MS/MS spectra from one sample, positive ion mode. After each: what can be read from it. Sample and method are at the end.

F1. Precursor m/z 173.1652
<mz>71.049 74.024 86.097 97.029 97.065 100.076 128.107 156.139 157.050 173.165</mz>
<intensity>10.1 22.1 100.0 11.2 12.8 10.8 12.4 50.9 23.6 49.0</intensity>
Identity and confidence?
Main product ions: 156.139 C9H18NO+, 128.107 C7H14NO+, 100.076 C5H10NO+, 86.097 C5H12N+. C9H21N2O+; most likely C9H20N2O as [M+H]+. No structure assigned. Retention 0.7 min.

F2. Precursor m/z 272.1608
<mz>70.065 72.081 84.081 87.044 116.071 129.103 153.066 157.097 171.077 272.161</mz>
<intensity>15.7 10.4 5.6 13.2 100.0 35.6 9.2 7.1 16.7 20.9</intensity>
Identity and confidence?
Peaks explained: 129.103 C6H13N2O+, 116.071 C5H10NO2+. C12H22N3O4+; most likely C12H21N3O4 as [M+H]+. No structure assigned. Retention 0.7 min.
Structure candidates for C12H21N3O4 [M+H]+, most likely first: Gly-Val-Pro, CC(C)C(NC(=O)CN)C(=O)N1CCCC1C(=O)O (13%); CCC(C)C(NC(N)=O)C(=O)N1CCCC1C(=O)O (in silico) (4%); other (83%)

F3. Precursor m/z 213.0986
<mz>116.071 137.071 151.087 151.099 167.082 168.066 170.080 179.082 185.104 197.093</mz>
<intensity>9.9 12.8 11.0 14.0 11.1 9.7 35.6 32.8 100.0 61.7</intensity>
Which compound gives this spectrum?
Fragments: 185.104 C7H13N4O2+, 137.071 C7H9N2O+. C8H13N4O3+; most likely C8H12N4O3 as [M+H]+. No structure assigned. Retention 0.7 min.
Structure candidates for C8H12N4O3 [M+H]+, most likely first: CN(C=O)c1c(N)n(C)c(=O)n(C)c1=O (48%); other (52%)

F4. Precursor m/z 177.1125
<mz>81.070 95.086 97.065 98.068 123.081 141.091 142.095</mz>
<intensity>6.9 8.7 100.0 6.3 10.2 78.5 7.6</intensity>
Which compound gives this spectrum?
Assigned ions: 141.091 C8H13O2+, 123.081 C8H11O+, 97.065 C6H9O+, 95.086 C7H11+, 81.070 C6H9+. C8H17O4+; most likely C8H16O4 as [M+H]+. No structure assigned. Retention 0.7 min.
Structure candidates for C8H16O4 [M+H]+, most likely first: CC(O)C1(O)CCC(O)OC1C (in silico) (18%); 2,3-Dihydropyrenophorolic acid, CC(O)CCC(O)CCC(=O)O (4%); other (78%)

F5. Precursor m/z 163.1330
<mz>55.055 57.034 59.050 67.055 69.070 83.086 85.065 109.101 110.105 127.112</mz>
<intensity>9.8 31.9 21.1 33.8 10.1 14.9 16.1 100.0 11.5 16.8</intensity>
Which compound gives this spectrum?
Main product ions: 109.101 C8H13+, 67.055 C5H7+, 57.034 C3H5O+. C8H19O3+; most likely C8H18O3 as [M+H]+. No structure assigned. Retention 0.7 min.

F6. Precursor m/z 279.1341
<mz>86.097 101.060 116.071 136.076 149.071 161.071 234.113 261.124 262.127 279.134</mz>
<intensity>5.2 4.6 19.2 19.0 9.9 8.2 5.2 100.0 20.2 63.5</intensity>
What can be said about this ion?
Main product ions: 261.124 C14H17N2O3+, 149.071 C8H9N2O+, 136.076 C8H10NO+, 116.071 C5H10NO2+. C14H19N2O4+; most likely C14H18N2O4 as [M+H]+. No structure assigned. Retention 0.8 min.
Structure candidates for C14H18N2O4 [M+H]+, most likely first: tyrosyl-proline, NC(Cc1ccc(O)cc1)C(=O)N1CCCC1C(=O)O (30%); other (70%)

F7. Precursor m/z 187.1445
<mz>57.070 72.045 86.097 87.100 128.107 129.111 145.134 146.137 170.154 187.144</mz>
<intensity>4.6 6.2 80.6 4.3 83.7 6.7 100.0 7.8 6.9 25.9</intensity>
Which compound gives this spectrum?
Losses: C2H2O (ketene) to 145.134. Neutral formula C9H18N2O2 ([M+H]+); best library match N-(5-acetamidopentyl)acetamide, SMILES CC(=O)NCCCCCNC(C)=O. Retention 0.8 min.

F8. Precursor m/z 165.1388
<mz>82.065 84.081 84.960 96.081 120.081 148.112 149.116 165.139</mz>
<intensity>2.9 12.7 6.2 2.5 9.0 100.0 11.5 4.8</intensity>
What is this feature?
Main product ions: 148.112 C10H14N+, 120.081 C8H10N+, 84.081 C5H10N+. The ion is C10H17N2+. Retention 0.8 min.
Structure candidates for C10H16N2 [M+H]+, most likely first: 2-(1-methylpyrrol-2-yl)piperidine, Cn1cccc1C1CCCCN1 (14%); other (86%)

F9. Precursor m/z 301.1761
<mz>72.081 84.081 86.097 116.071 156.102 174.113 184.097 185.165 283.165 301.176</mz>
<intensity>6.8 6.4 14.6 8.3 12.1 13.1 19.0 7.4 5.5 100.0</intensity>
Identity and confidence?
Main product ions: 184.097 C9H14NO3+, 174.113 C8H16NO3+, 156.102 C8H14NO2+, 86.097 C5H12N+. The ion is C14H25N2O5+. Retention 0.8 min.

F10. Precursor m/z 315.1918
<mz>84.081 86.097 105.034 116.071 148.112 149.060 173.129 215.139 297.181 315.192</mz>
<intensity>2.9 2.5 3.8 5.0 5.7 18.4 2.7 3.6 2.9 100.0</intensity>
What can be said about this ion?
Main product ions: 149.060 C9H9O2+, 148.112 C10H14N+, 116.071 C5H10NO2+, 105.034 C7H5O+. C15H27N2O5+; most likely C15H26N2O5 as [M+H]+. No structure assigned. Retention 0.8 min.
Structure candidates for C15H26N2O5 [M+H]+, most likely first: CC(C)C(NC(=O)OC(C)(C)C)C(=O)N1CCCC1C(=O)O (10%); other (90%)

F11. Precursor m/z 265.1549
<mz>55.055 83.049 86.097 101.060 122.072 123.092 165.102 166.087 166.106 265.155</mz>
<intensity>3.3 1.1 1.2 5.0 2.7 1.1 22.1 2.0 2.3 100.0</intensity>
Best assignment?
Fragments: 166.087 C9H12NO2+, 165.102 C9H13N2O+, 101.060 C5H9O2+, 55.055 C4H7+. The ion is C14H21N2O3+. Retention 0.9 min.

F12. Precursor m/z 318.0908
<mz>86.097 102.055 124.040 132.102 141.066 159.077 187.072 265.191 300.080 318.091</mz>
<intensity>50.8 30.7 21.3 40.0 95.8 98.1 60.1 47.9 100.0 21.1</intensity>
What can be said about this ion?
Fragments: 300.080 C15H14N3O2S+, 159.077 C6H11N2O3+, 141.066 C6H9N2O2+, 124.040 C6H6NO2+, 102.055 C4H8NO2+. C15H16N3O3S+; most likely C15H15N3O3S as [M+H]+. No structure assigned. Retention 0.9 min.

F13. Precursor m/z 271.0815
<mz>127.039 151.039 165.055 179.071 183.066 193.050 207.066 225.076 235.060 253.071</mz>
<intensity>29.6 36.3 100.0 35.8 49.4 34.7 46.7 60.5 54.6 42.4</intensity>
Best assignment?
Level 4: C12H14O7 | [M+H]+. Retention 1.0 min.

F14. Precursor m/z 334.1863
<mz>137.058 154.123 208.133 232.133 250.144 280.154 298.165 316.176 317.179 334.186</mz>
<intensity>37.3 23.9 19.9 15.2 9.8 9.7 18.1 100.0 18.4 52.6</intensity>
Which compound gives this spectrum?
Main product ions: 316.176 C15H26NO6+, 208.133 C12H18NO2+, 154.123 C9H16NO+. C15H28NO7+; most likely C15H27NO7 as [M+H]+. No structure assigned. Retention 1.0 min.

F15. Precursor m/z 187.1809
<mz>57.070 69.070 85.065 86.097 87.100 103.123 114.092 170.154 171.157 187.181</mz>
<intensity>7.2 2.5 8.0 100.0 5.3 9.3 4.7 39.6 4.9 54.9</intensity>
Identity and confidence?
Assigned ions: 170.154 C10H20NO+, 86.097 C5H12N+. The ion is C10H23N2O+. Retention 1.0 min.

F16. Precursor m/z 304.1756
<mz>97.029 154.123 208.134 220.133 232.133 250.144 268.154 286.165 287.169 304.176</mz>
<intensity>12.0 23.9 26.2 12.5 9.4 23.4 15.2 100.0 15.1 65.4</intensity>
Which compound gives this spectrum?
Fragment formulas: 286.165 C14H24NO5+, 268.154 C14H22NO4+, 250.144 C14H20NO3+, 220.133 C13H18NO2+, 208.134 C12H18NO2+, 154.123 C9H16NO+. C14H26NO6+; most likely C14H25NO6 as [M+H]+. No structure assigned. Retention 1.1 min.
Structure candidates for C14H25NO6 [M+H]+, most likely first: O=C(O)CC1(CNCC2(O)OCC(O)C2O)CCCCC1 (in silico) (14%); CC(C)CC1CC(=O)N(CC2(O)OCC(O)C(O)C2O)C1 (3%); other (83%)

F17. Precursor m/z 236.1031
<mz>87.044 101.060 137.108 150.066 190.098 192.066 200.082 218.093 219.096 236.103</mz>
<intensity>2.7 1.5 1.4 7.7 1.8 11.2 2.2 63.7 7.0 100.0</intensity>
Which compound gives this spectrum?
Peaks explained: 218.093 C11H12N3O2+, 192.066 C10H10NO3+, 150.066 C7H8N3O+, 87.044 C4H7O2+. C11H14N3O3+; most likely C11H13N3O3 as [M+H]+. No structure assigned. Retention 1.1 min.
Structure candidates for C11H13N3O3 [M+H]+, most likely first: 4-[(2-oxo-1,3-dihydrobenzimidazol-5-yl)amino]butanoic acid, O=C(O)CCCNc1ccc2[nH]c(=O)[nH]c2c1 (49%); other (51%)

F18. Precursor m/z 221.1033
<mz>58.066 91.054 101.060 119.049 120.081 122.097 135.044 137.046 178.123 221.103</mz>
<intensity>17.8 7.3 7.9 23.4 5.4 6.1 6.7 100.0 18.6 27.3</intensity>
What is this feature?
Assigned ions: 137.046 C5H5N4O+, 135.044 C8H7O2+, 119.049 C8H7O+, 101.060 C5H9O2+, 91.054 C7H7+, 58.066 C3H8N+. The ion is C10H13N4O2+. Retention 1.1 min.

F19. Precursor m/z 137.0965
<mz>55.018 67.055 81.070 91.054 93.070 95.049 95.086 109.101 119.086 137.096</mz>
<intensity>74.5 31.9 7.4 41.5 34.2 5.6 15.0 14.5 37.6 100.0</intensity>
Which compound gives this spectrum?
The ion is C9H13O+. May be an in-source fragment. Retention 1.1 min.

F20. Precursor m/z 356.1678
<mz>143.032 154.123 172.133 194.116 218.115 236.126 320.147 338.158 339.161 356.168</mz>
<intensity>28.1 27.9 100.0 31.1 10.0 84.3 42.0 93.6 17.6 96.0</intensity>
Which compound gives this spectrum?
Fragments: 338.158 C15H25NNaO6+, 236.126 C11H19NNaO3+, 194.116 C9H17NNaO2+, 172.133 C9H18NO2+, 154.123 C9H16NO+, 143.032 C4H8NaO4+. C15H27NNaO7+; most likely C15H27NO7 as [M+Na]+. No structure assigned. Retention 1.1 min.

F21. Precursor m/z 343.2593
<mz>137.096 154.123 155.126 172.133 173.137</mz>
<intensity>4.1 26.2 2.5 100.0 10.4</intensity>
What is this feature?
Assigned ions: 172.133 C9H18NO2+, 154.123 C9H16NO+, 137.096 C9H13O+. The ion is C18H35N2O4+. Likely class: Carboxylic acids and derivatives. Retention 1.2 min.

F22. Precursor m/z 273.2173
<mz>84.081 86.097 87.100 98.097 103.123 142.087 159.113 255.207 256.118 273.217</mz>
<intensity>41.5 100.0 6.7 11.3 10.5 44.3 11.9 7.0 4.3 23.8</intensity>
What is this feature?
Fragment formulas: 142.087 C7H12NO2+, 86.097 C5H12N+, 84.081 C5H10N+. C14H29N2O3+; most likely C14H28N2O3 as [M+H]+. No structure assigned. Retention 1.3 min.

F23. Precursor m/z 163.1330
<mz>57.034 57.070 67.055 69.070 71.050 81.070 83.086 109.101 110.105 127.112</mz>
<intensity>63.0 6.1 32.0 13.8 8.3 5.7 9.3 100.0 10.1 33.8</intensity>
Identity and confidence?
Fragment formulas: 127.112 C8H15O+, 109.101 C8H13+, 83.086 C6H11+, 69.070 C5H9+, 67.055 C5H7+, 57.034 C3H5O+. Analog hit: 3-hydroxylauric acid | CCCCCCCCCC(O)CC(=O)O | [M+H]+ | delta -54.0470 | -C4H6. Ion C8H19O3+, neutral C8H18O3. The scaffold is a hypothesis. Retention 1.3 min.

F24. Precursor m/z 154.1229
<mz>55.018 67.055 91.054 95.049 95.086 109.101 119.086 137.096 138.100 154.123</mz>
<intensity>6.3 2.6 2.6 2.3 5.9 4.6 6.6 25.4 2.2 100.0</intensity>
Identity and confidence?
Main product ions: 137.096 C9H13O+, 119.086 C9H11+, 109.101 C8H13+, 95.086 C7H11+, 67.055 C5H7+, 55.018 C3H3O+. The ion is C9H16NO+. Retention 1.3 min.

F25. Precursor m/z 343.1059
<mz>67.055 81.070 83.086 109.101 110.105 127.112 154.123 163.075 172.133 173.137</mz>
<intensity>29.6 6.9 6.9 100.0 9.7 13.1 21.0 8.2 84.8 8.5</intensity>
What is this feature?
C12H23O9S+; most likely C12H22O9S as [M+H]+. No structure assigned. This ion alone may not settle the call. Retention 1.3 min.

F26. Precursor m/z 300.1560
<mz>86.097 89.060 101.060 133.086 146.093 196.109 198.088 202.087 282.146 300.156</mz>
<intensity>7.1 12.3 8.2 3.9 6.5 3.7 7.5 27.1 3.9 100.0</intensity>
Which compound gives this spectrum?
Main product ions: 202.087 C12H12NO2+, 198.088 C8H12N3O3+, 101.060 C5H9O2+, 89.060 C4H9O2+. Best ion formula, uncertain: C13H22N3O5+. Retention 1.4 min.

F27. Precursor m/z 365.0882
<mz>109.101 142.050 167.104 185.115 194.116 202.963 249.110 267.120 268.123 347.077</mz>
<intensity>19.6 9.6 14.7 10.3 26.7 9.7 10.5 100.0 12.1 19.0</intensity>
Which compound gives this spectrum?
Fragment formulas: 347.077 C12H20NaO8S+, 267.120 C12H20NaO5+, 202.963 C4H4NaO6S+, 185.115 C8H18NaO3+, 167.104 C8H16NaO2+, 109.101 C8H13+. C12H22NaO9S+; most likely C12H22O9S as [M+Na]+. No structure assigned. Retention 1.4 min.

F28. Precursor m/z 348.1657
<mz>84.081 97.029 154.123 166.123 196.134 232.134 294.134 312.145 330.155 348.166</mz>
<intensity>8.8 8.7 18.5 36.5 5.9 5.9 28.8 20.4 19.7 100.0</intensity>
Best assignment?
Main product ions: 330.155 C15H24NO7+, 312.145 C15H22NO6+, 294.134 C15H20NO5+, 166.123 C10H16NO+. The ion is C15H26NO8+. Retention 1.4 min.

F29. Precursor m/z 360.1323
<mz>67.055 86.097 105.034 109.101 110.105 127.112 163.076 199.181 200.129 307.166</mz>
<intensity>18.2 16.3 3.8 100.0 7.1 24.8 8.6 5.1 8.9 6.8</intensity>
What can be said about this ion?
C12H26NO9S+; most likely C12H22O9S as [M+NH4]+. No structure assigned. This ion alone may not settle the call. Retention 1.4 min.

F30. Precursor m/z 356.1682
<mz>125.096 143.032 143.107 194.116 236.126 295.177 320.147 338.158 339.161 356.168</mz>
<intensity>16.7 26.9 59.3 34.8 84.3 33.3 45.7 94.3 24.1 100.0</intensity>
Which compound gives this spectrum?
Fragment formulas: 338.158 C15H25NNaO6+, 236.126 C11H19NNaO3+, 194.116 C9H17NNaO2+, 143.107 C8H15O2+, 143.032 C4H8NaO4+, 125.096 C8H13O+. C15H27NNaO7+; most likely C15H27NO7 as [M+Na]+. No structure assigned. Retention 1.5 min.

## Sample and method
Sample origin: Homo sapiens
Mass spectrometer: Q Exactive
Study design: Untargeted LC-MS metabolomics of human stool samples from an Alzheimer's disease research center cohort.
Sample metadata: material: stool
Dataset: U19 Stanford ADRC Samples
Repository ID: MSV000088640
